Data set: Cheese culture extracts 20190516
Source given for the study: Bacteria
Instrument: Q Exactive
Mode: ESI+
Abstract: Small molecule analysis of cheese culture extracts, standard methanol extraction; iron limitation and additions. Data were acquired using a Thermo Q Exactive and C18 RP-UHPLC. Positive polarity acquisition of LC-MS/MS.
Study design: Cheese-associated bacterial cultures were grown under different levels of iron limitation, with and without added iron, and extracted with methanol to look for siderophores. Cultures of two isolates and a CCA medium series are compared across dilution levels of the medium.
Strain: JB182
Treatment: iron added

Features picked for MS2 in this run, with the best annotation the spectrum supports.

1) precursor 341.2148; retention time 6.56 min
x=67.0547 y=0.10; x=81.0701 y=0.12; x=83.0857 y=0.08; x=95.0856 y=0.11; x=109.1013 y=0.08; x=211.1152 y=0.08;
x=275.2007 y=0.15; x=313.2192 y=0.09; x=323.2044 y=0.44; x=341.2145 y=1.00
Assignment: Tentative composition C19H33O3S+. Confidence 0.53.
Peak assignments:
- 67.0547 = C5H7+
- 81.0701 = C6H9+
- 83.0857 = C6H11+
- 95.0856 = C7H11+
- 109.1013 = C8H13+
- 211.1152 = C12H19OS+
- 275.2007 = C18H27O2+ loss of CH6OS
- 313.2192 = C18H33O2S+ loss of CO
- 323.2044 = C19H31O2S+ loss of H2O
- 341.2145 = C19H33O3S+ precursor

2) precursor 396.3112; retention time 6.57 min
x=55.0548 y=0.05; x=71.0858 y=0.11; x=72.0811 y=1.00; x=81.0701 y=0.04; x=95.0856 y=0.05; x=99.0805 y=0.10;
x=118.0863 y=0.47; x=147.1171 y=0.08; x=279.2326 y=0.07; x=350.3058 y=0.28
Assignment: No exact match. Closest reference: FA 18:3 amide of norvaline ([M+H]+ 378.3003), shifted by +18.0106 (+H2O). That gives C23H42NO4+. Likely change: water added: a hydrated form, or a less dehydrated ion of the same compound. The link is tentative.
Peak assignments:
- 55.0548 = C4H7+
- 71.0858 = C5H11+
- 72.0811 = C4H10N+
- 81.0701 = C6H9+
- 95.0856 = C7H11+
- 99.0805 = C6H11O+
- 118.0863 = C5H12NO2+
- 147.1171 = C11H15+
- 279.2326 = C18H31O2+
- 350.3058 = C22H40NO2+ loss of CH2O2

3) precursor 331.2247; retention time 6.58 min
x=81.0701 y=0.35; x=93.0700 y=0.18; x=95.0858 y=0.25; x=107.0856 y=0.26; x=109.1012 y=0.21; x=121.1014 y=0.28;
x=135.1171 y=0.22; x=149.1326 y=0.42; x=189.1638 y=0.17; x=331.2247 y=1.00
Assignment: Ion formula C19H32NaO3+; adduct and structure open. Another ion of the same compound would help confirm this. Confidence 0.91.
Peak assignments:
- 81.0701 = C6H9+
- 93.0700 = C7H9+
- 95.0858 = C7H11+
- 107.0856 = C8H11+
- 109.1012 = C8H13+
- 121.1014 = C9H13+
- 135.1171 = C10H15+
- 149.1326 = C11H17+
- 189.1638 = C14H21+
- 331.2247 = C19H32NaO3+ precursor

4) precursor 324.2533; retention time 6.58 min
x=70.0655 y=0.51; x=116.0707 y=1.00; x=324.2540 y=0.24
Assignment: C19H34NO3+; most likely C19H33NO3 as [M+H]+. No structure assigned. Confidence 0.86.
Peak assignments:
- 70.0655 = C4H8N+
- 116.0707 = C5H10NO2+
- 324.2540 = C19H34NO3+ precursor

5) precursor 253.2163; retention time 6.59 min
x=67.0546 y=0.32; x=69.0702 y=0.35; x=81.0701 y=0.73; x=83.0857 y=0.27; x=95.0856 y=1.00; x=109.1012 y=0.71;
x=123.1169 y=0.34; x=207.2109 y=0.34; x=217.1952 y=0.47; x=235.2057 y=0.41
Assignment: Ion formula C16H29O2+; adduct and structure open. Class: Fatty Acyls. Confidence 1.00.
Peak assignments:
- 67.0546 = C5H7+
- 69.0702 = C5H9+
- 81.0701 = C6H9+
- 83.0857 = C6H11+
- 95.0856 = C7H11+
- 109.1012 = C8H13+
- 123.1169 = C9H15+
- 207.2109 = C15H27+ loss of CH2O2
- 217.1952 = C16H25+ loss of 2 H2O
- 235.2057 = C16H27O+ loss of H2O

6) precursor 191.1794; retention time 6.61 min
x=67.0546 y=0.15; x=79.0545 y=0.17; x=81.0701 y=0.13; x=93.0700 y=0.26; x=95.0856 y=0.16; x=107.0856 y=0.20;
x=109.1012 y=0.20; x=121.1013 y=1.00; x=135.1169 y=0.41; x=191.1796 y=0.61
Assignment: Ion formula C14H23+; adduct and structure open. Confidence 1.00.
Peak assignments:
- 67.0546 = C5H7+
- 79.0545 = C6H7+
- 81.0701 = C6H9+
- 93.0700 = C7H9+ loss of C7H14
- 95.0856 = C7H11+ loss of C7H12
- 107.0856 = C8H11+ loss of C6H12
- 109.1012 = C8H13+ loss of C6H10
- 121.1013 = C9H13+ loss of C5H10
- 135.1169 = C10H15+ loss of C4H8
- 191.1796 = C14H23+ precursor

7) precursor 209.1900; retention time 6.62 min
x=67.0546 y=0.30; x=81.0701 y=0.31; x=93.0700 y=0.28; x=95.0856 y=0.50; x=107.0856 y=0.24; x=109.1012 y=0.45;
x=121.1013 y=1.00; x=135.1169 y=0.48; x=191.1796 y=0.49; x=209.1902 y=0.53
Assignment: Ion formula C14H25O+; adduct and structure open. Class: Fatty Acyls. Confidence 1.00.
Peak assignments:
- 67.0546 = C5H7+
- 81.0701 = C6H9+
- 93.0700 = C7H9+
- 95.0856 = C7H11+
- 107.0856 = C8H11+
- 109.1012 = C8H13+
- 121.1013 = C9H13+ loss of C5H12O
- 135.1169 = C10H15+ loss of C4H10O
- 191.1796 = C14H23+ loss of H2O
- 209.1902 = C14H25O+ precursor

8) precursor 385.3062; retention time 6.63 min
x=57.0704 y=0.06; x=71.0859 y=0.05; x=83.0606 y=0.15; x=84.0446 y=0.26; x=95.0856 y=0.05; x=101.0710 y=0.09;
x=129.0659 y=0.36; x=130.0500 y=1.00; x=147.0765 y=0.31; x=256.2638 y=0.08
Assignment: [M+H]+, C21H40N2O4, CCCCCCCCCCCCCCCC(=O)NC(CCC(N)=O)C(=O)O, Gln-C16:0 [level 2] Branching and double-bond position are not determined by this spectrum.
Peak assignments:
- 83.0606 = C4H7N2+
- 84.0446 = C4H6NO+
- 95.0856 = C7H11+
- 101.0710 = C4H9N2O+
- 129.0659 = C5H9N2O2+
- 130.0500 = C5H8NO3+
- 147.0765 = C5H11N2O3+
- 256.2638 = C16H34NO+

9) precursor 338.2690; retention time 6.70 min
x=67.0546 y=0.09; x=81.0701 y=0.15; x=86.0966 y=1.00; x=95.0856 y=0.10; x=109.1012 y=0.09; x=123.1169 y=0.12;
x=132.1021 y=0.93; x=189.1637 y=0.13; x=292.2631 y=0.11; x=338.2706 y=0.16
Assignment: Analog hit: FA 14:2 amide of valine | [M+H]+ | delta +14.0157 | +CH2. Ion C20H36NO3+, neutral C20H35NO3. Probably one more CH2 (methylated form or homolog); the site is not known.
Peak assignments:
- 67.0546 = C5H7+
- 81.0701 = C6H9+
- 86.0966 = C5H12N+
- 95.0856 = C7H11+
- 109.1012 = C8H13+
- 123.1169 = C9H15+
- 132.1021 = C6H14NO2+
- 189.1637 = C14H21+
- 292.2631 = C19H34NO+ loss of CH2O2
- 338.2706 = C20H36NO3+ precursor

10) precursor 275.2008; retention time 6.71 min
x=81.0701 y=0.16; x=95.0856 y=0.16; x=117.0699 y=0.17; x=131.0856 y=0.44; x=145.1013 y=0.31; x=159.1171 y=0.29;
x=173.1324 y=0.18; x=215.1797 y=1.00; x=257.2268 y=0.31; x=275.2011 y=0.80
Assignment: Ion formula C18H27O2+; adduct and structure open. Confidence 1.00.
Peak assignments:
- 81.0701 = C6H9+
- 95.0856 = C7H11+
- 117.0699 = C9H9+
- 131.0856 = C10H11+
- 145.1013 = C11H13+
- 159.1171 = C12H15+
- 173.1324 = C13H17+
- 215.1797 = C16H23+ loss of C2H4O2
- 275.2011 = C18H27O2+ precursor

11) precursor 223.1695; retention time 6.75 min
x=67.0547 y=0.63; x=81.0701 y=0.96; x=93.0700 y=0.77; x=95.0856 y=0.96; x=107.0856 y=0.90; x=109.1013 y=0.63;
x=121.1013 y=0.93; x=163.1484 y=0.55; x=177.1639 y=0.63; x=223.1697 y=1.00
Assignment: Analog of b-Caryophyllene oxide (C=C1CCC2OC2(C)CCC2C1CC2(C)C); mass difference +1.9793, +O -CH2. That gives C14H22O2 ([M+H]+). The scaffold is a hypothesis.
Peak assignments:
- 67.0547 = C5H7+
- 81.0701 = C6H9+
- 93.0700 = C7H9+
- 95.0856 = C7H11+
- 107.0856 = C8H11+
- 109.1013 = C8H13+
- 121.1013 = C9H13+
- 163.1484 = C12H19+ loss of C2H4O2
- 177.1639 = C13H21+ loss of CH2O2
- 223.1697 = C14H23O2+ precursor

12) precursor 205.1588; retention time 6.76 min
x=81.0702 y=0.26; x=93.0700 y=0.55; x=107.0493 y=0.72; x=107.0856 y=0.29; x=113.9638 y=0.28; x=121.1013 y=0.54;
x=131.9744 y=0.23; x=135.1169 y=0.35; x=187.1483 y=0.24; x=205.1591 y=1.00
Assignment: Ion formula C14H21O+; adduct and structure open. Confidence 1.00.
Peak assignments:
- 81.0702 = C6H9+
- 93.0700 = C7H9+
- 107.0493 = C7H7O+ loss of C7H14
- 107.0856 = C8H11+ loss of C6H10O
- 121.1013 = C9H13+ loss of C5H8O
- 135.1169 = C10H15+ loss of C4H6O
- 187.1483 = C14H19+ loss of H2O
- 205.1591 = C14H21O+ precursor

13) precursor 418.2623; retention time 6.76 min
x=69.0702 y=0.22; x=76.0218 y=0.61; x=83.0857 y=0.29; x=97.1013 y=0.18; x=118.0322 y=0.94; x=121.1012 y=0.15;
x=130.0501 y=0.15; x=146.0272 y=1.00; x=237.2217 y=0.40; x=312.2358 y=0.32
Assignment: C21H40NO5S+; most likely C21H39NO5S as [M+H]+. No structure assigned. Confidence 0.99.
Candidates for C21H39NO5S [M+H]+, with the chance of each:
- CCCCCCCCCCCCCC(CC(=O)O)SCC(NC(C)=O)C(=O)O (in silico) (11%)
- CCCCCCCCCCCCCC(O)CC(=O)SCC(NC(C)=O)C(=O)O (in silico) (4%)
- CCCCCCCC(SCC(NC(C)=O)C(=O)O)C(CCCCCC)C(=O)O (in silico) (4%)
- other (81%)
Peak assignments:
- 69.0702 = C5H9+
- 76.0218 = C2H6NS+
- 83.0857 = C6H11+
- 97.1013 = C7H13+
- 118.0322 = C4H8NOS+
- 121.1012 = C9H13+
- 130.0501 = C5H8NO3+
- 146.0272 = C5H8NO2S+
- 237.2217 = C16H29O+
- 312.2358 = C18H34NOS+

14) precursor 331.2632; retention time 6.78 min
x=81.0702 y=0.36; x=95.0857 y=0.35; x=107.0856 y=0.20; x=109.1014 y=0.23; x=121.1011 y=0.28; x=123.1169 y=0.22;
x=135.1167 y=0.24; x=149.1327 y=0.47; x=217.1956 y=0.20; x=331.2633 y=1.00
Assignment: C22H34O2, [M+H]+: FA 22:5 or an isomer (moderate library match).
Peak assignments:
- 81.0702 = C6H9+
- 95.0857 = C7H11+
- 107.0856 = C8H11+
- 109.1014 = C8H13+
- 121.1011 = C9H13+
- 123.1169 = C9H15+
- 135.1167 = C10H15+
- 149.1327 = C11H17+
- 217.1956 = C16H25+
- 331.2633 = C22H35O2+ precursor

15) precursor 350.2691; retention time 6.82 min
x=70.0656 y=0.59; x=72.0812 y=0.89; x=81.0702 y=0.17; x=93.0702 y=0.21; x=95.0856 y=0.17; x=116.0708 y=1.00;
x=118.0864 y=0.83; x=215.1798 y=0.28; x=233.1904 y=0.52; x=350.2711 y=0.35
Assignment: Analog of FA 14:2 amide of valine; mass difference +26.0157, +C2H2. That gives C21H35NO3 ([M+H]+). The link is tentative.
Peak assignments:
- 72.0812 = C4H10N+
- 81.0702 = C6H9+
- 93.0702 = C7H9+
- 95.0856 = C7H11+
- 118.0864 = C5H12NO2+
- 215.1798 = C16H23+
- 233.1904 = C16H25O+
- 350.2711 = C21H36NO3+ precursor

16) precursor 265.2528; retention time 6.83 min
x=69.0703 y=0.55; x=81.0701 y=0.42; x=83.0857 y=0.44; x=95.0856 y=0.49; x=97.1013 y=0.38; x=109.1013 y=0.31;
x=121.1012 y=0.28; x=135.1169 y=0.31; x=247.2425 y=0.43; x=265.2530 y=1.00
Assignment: C18H34O2, seen as [M+H-H2O]+: FA 18:1.
Peak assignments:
- 69.0703 = C5H9+
- 81.0701 = C6H9+
- 83.0857 = C6H11+
- 95.0856 = C7H11+
- 97.1013 = C7H13+
- 109.1013 = C8H13+
- 121.1012 = C9H13+
- 135.1169 = C10H15+
- 247.2425 = C18H31+ loss of H2O
- 265.2530 = C18H33O+ precursor

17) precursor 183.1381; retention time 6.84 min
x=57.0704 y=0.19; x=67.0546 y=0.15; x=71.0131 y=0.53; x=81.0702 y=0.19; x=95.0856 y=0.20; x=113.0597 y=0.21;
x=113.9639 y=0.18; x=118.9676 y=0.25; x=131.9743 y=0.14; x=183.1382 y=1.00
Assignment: C11H19O2+; most likely C11H18O2 as [M+H]+. No structure assigned. Confidence 0.92.
Candidates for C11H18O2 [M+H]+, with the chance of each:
- 2-hexyl-2,3-dihydropyran-4-one, CCCCCCC1CC(=O)C=CO1 (18%)
- 4-hexyl-3-hydroxycyclopent-2-en-1-one, CCCCCCC1CC(=O)C=C1O (4%)
- 3-methyl-2-pentyl-2,3-dihydropyran-4-one, CCCCCC1OC=CC(=O)C1C (4%)
- 2-methyl-2-pentyl-3H-pyran-4-one, CCCCCC1(C)CC(=O)C=CO1 (4%)
- other (70%)
Peak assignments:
- 57.0704 = C4H9+
- 67.0546 = C5H7+
- 71.0131 = C3H3O2+
- 81.0702 = C6H9+
- 95.0856 = C7H11+ loss of C4H8O2
- 113.0597 = C6H9O2+ loss of C5H10
- 183.1382 = C11H19O2+ precursor

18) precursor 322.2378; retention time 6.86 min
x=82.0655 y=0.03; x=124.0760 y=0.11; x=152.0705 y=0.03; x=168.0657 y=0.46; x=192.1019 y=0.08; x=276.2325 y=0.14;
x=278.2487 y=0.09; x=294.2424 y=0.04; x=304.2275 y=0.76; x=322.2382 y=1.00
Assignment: C19H32NO3+; most likely C19H31NO3 as [M+H]+. No structure assigned. Confidence 0.82.
Peak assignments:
- 124.0760 = C7H10NO+
- 168.0657 = C8H10NO3+
- 192.1019 = C11H14NO2+
- 276.2325 = C18H30NO+ loss of CH2O2
- 278.2487 = C18H32NO+ loss of CO2
- 294.2424 = C18H32NO2+ loss of CO
- 304.2275 = C19H30NO2+ loss of H2O
- 322.2382 = C19H32NO3+ precursor

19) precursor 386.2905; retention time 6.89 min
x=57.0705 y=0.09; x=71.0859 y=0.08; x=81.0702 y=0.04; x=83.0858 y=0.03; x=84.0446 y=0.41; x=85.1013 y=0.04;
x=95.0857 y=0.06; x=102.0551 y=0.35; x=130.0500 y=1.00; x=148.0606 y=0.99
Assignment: [M+H]+ of C21H39NO5; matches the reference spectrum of CCCCCCCCCCCCCCCC(=O)NC(CCC(=O)O)C(=O)O. The spectrum does not place double bonds or branches.
Peak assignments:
- 81.0702 = C6H9+
- 83.0858 = C6H11+
- 84.0446 = C4H6NO+
- 85.1013 = C6H13+
- 95.0857 = C7H11+
- 102.0551 = C4H8NO2+
- 130.0500 = C5H8NO3+
- 148.0606 = C5H10NO4+

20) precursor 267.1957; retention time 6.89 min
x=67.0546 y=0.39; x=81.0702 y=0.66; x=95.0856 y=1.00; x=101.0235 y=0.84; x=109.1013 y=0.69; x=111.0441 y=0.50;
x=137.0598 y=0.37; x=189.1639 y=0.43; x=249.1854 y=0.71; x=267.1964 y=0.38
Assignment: Ion formula C16H27O3+; adduct and structure open. Confidence 0.99.
Peak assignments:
- 67.0546 = C5H7+
- 81.0702 = C6H9+
- 95.0856 = C7H11+
- 101.0235 = C4H5O3+
- 109.1013 = C8H13+
- 111.0441 = C6H7O2+
- 137.0598 = C8H9O2+
- 189.1639 = C14H21+ loss of C2H6O3
- 249.1854 = C16H25O2+ loss of H2O
- 267.1964 = C16H27O3+ precursor

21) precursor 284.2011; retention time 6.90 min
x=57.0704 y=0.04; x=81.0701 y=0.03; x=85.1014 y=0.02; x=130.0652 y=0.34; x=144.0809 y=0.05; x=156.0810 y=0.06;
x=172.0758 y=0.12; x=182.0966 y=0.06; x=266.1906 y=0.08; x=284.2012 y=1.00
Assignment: Ion formula C19H26NO+; adduct and structure open. Confidence 0.99.
Peak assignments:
- 57.0704 = C4H9+
- 81.0701 = C6H9+
- 85.1014 = C6H13+
- 130.0652 = C9H8N+
- 144.0809 = C10H10N+
- 156.0810 = C11H10N+
- 172.0758 = C11H10NO+
- 182.0966 = C13H12N+
- 266.1906 = C19H24N+ loss of H2O
- 284.2012 = C19H26NO+ precursor

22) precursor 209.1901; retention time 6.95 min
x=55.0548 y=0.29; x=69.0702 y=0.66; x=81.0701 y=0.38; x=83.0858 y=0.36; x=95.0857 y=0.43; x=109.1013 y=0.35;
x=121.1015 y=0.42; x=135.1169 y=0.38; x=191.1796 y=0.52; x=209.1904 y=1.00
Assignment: Ion formula C14H25O+; adduct and structure open. Class: Fatty Acyls. Confidence 1.00.
Peak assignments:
- 55.0548 = C4H7+
- 69.0702 = C5H9+
- 81.0701 = C6H9+
- 83.0858 = C6H11+
- 95.0857 = C7H11+
- 109.1013 = C8H13+
- 121.1015 = C9H13+ loss of C5H12O
- 135.1169 = C10H15+ loss of C4H10O
- 191.1796 = C14H23+ loss of H2O
- 209.1904 = C14H25O+ precursor

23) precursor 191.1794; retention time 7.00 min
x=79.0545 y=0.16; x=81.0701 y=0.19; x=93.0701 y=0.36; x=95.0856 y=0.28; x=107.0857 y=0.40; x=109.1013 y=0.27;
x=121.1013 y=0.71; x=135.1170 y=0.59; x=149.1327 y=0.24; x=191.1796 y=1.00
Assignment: Ion formula C14H23+; adduct and structure open. Confidence 1.00. Possibly an in-source product of 22.
Peak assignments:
- 79.0545 = C6H7+
- 81.0701 = C6H9+
- 93.0701 = C7H9+ loss of C7H14
- 95.0856 = C7H11+ loss of C7H12
- 107.0857 = C8H11+ loss of C6H12
- 109.1013 = C8H13+ loss of C6H10
- 121.1013 = C9H13+ loss of C5H10
- 135.1170 = C10H15+ loss of C4H8
- 149.1327 = C11H17+ loss of C3H6
- 191.1796 = C14H23+ precursor

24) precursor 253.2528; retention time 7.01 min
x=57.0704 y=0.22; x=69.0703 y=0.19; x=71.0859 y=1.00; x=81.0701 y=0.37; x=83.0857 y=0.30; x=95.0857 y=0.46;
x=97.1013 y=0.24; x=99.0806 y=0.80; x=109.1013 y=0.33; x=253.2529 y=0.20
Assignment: Ion formula C17H33O+; adduct and structure open. Confidence 1.00.
Peak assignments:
- 57.0704 = C4H9+
- 69.0703 = C5H9+
- 71.0859 = C5H11+
- 81.0701 = C6H9+
- 83.0857 = C6H11+
- 95.0857 = C7H11+
- 97.1013 = C7H13+
- 99.0806 = C6H11O+
- 109.1013 = C8H13+
- 253.2529 = C17H33O+ precursor

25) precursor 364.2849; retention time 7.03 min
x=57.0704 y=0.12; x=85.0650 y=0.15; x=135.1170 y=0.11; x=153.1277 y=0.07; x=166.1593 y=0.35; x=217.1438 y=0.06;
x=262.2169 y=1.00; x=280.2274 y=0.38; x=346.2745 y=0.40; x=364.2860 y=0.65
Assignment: C22H38NO3+; most likely C22H37NO3 as [M+H]+. No structure assigned. Confidence 0.98.
Peak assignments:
- 57.0704 = C4H9+
- 85.0650 = C5H9O+
- 135.1170 = C10H15+
- 153.1277 = C10H17O+
- 166.1593 = C11H20N+
- 262.2169 = C17H28NO+
- 280.2274 = C17H30NO2+ loss of C5H8O
- 346.2745 = C22H36NO2+ loss of H2O
- 364.2860 = C22H38NO3+ precursor

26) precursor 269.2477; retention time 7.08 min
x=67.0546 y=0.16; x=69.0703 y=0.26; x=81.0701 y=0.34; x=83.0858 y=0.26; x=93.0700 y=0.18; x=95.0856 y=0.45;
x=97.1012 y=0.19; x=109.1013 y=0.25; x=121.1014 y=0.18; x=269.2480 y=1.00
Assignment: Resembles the [M+H]+ spectrum of FA 18:1 (m/z 283.2632); the precursor differs by -CH2. Likely C17H32O2, observed as [M+H]+. Reads as one CH2 fewer (demethylated form or lower homolog). The link is tentative.
Peak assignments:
- 67.0546 = C5H7+
- 69.0703 = C5H9+
- 81.0701 = C6H9+
- 83.0858 = C6H11+
- 93.0700 = C7H9+
- 95.0856 = C7H11+
- 97.1012 = C7H13+
- 109.1013 = C8H13+
- 121.1014 = C9H13+
- 269.2480 = C17H33O2+ precursor

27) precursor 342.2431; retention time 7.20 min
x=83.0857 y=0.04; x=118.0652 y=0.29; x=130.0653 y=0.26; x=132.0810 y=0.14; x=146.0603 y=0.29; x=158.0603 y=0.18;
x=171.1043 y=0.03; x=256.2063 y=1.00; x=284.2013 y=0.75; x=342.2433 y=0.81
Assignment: Ion formula C22H32NO2+; adduct and structure open. Class: Indoles and derivatives. Confidence 0.98.
Peak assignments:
- 83.0857 = C6H11+
- 118.0652 = C8H8N+
- 130.0653 = C9H8N+
- 132.0810 = C9H10N+
- 146.0603 = C9H8NO+
- 158.0603 = C10H8NO+
- 256.2063 = C18H26N+ loss of C4H6O2
- 284.2013 = C19H26NO+ loss of C3H6O
- 342.2433 = C22H32NO2+ precursor

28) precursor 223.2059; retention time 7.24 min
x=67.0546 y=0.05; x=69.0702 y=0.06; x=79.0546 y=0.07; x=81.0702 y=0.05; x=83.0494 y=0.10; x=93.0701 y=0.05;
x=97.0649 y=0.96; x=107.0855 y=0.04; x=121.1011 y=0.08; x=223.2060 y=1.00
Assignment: Ion formula C15H27O+; adduct and structure open. Confidence 1.00.
Peak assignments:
- 67.0546 = C5H7+
- 69.0702 = C5H9+
- 79.0546 = C6H7+
- 81.0702 = C6H9+
- 83.0494 = C5H7O+
- 93.0701 = C7H9+
- 97.0649 = C6H9O+
- 107.0855 = C8H11+
- 121.1011 = C9H13+
- 223.2060 = C15H27O+ precursor

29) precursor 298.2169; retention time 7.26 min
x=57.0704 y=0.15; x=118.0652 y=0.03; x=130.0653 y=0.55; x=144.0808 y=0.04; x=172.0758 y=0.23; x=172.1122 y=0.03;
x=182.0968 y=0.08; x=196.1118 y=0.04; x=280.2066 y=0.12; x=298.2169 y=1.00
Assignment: Ion formula C20H28NO+; adduct and structure open. Confidence 0.98.
Peak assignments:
- 57.0704 = C4H9+
- 118.0652 = C8H8N+
- 130.0653 = C9H8N+
- 144.0808 = C10H10N+
- 172.0758 = C11H10NO+
- 172.1122 = C12H14N+
- 182.0968 = C13H12N+
- 196.1118 = C14H14N+
- 280.2066 = C20H26N+ loss of H2O
- 298.2169 = C20H28NO+ precursor

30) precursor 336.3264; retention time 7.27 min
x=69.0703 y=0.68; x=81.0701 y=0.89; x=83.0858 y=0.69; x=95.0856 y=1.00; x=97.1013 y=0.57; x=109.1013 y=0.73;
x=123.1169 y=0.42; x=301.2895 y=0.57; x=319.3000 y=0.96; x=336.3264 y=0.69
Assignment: C22H42NO+; most likely C22H41NO as [M+H]+. No structure assigned. Confidence 0.93.
Peak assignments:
- 69.0703 = C5H9+
- 81.0701 = C6H9+
- 83.0858 = C6H11+
- 95.0856 = C7H11+
- 97.1013 = C7H13+
- 109.1013 = C8H13+
- 123.1169 = C9H15+
- 301.2895 = C22H37+ loss of H2O + NH3
- 319.3000 = C22H39O+ loss of NH3
- 336.3264 = C22H42NO+ precursor

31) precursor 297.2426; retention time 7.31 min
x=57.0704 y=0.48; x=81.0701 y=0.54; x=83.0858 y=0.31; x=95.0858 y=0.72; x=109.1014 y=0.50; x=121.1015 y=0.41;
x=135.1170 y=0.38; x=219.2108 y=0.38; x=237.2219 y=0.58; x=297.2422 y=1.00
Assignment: Ion formula C18H33O3+; adduct and structure open. Confidence 1.00.
Peak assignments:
- 57.0704 = C4H9+
- 81.0701 = C6H9+
- 83.0858 = C6H11+
- 95.0858 = C7H11+
- 109.1014 = C8H13+
- 121.1015 = C9H13+
- 135.1170 = C10H15+
- 219.2108 = C16H27+ loss of C2H6O3
- 237.2219 = C16H29O+ loss of C2H4O2
- 297.2422 = C18H33O3+ precursor

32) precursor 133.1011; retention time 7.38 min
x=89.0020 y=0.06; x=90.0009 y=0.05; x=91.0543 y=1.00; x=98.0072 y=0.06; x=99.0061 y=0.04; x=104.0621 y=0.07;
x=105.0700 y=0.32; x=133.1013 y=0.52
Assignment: Ion formula C10H13+; adduct and structure open. Confidence 0.99.
Peak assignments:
- 91.0543 = C7H7+ loss of C3H6
- 105.0700 = C8H9+ loss of C2H4
- 133.1013 = C10H13+ precursor

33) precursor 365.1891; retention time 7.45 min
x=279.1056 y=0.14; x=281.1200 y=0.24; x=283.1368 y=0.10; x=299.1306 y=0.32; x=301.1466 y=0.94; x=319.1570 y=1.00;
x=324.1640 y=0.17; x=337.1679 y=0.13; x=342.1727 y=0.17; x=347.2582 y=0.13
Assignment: Unknown.

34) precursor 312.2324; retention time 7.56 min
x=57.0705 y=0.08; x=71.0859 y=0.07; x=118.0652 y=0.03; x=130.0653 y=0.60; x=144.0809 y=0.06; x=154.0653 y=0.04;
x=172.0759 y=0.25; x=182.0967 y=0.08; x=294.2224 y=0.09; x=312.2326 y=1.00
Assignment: C21H30NO+; most likely C21H29NO as [M+H]+. No structure assigned. Confidence 0.89.
Peak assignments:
- 57.0705 = C4H9+
- 71.0859 = C5H11+
- 118.0652 = C8H8N+
- 130.0653 = C9H8N+
- 144.0809 = C10H10N+
- 154.0653 = C11H8N+
- 172.0759 = C11H10NO+
- 182.0967 = C13H12N+
- 294.2224 = C21H28N+ loss of H2O
- 312.2326 = C21H30NO+ precursor

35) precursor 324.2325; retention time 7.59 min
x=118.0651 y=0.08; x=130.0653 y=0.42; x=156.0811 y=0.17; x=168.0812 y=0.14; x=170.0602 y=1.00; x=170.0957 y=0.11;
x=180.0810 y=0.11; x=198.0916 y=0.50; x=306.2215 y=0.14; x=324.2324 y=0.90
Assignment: Ion formula C22H30NO+; adduct and structure open. Confidence 0.96.
Peak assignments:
- 118.0651 = C8H8N+
- 130.0653 = C9H8N+
- 156.0811 = C11H10N+
- 168.0812 = C12H10N+
- 170.0602 = C11H8NO+
- 170.0957 = C12H12N+
- 180.0810 = C13H10N+
- 198.0916 = C13H12NO+
- 306.2215 = C22H28N+ loss of H2O
- 324.2324 = C22H30NO+ precursor

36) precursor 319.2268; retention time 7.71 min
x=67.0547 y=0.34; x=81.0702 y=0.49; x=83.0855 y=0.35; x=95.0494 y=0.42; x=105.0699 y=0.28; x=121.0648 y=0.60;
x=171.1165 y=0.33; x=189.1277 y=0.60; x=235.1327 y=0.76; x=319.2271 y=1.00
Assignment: Ion formula C20H31O3+; adduct and structure open. Confidence 1.00.
Candidates, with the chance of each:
- Prostaglandin A1, CCCCCC(O)C=CC1C=CC(=O)C1CCCCCCC(=O)O as [M+H-H2O]+ (9%)
- 15-deoxy--delta12,14-Prostaglandin A1, CCCCCC=CC=C1C=CC(=O)C1CCCCCCC(=O)O as [M+H]+ (8%)
- CCCCCC(O)C=CC1=C(CCCCCCC(=O)O)CCC1=O as [M+H-H2O]+ (5%)
- CCCCC(O)CC=CC1C=CC(=O)C1CCCCCCC(=O)O as [M+H-H2O]+ (5%)
- other (73%)
Peak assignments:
- 67.0547 = C5H7+
- 81.0702 = C6H9+
- 83.0855 = C6H11+
- 95.0494 = C6H7O+
- 105.0699 = C8H9+
- 121.0648 = C8H9O+
- 171.1165 = C13H15+
- 189.1277 = C13H17O+
- 235.1327 = C14H19O3+ loss of C6H12
- 319.2271 = C20H31O3+ precursor

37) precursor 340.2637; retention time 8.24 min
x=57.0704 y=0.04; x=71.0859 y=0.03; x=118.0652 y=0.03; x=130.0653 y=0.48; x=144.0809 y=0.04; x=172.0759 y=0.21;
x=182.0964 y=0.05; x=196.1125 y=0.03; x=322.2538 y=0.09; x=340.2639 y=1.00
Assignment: Ion formula C23H34NO+; adduct and structure open. Class: Indoles and derivatives. Confidence 0.98.
Peak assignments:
- 57.0704 = C4H9+
- 71.0859 = C5H11+
- 118.0652 = C8H8N+
- 130.0653 = C9H8N+
- 144.0809 = C10H10N+
- 172.0759 = C11H10NO+
- 182.0964 = C13H12N+
- 196.1125 = C14H14N+
- 322.2538 = C23H32N+ loss of H2O
- 340.2639 = C23H34NO+ precursor

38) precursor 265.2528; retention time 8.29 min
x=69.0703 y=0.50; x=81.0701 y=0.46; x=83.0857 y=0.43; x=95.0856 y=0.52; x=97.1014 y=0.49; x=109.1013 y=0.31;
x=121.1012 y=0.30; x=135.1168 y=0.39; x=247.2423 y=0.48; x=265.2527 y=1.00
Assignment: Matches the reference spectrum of FA 18:1: C18H34O2, ion [M+H-H2O]+. The chain is known only by its carbons and double bonds.
Peak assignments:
- 69.0703 = C5H9+
- 81.0701 = C6H9+
- 83.0857 = C6H11+
- 95.0856 = C7H11+
- 97.1014 = C7H13+
- 109.1013 = C8H13+
- 121.1012 = C9H13+
- 135.1168 = C10H15+
- 247.2423 = C18H31+ loss of H2O
- 265.2527 = C18H33O+ precursor
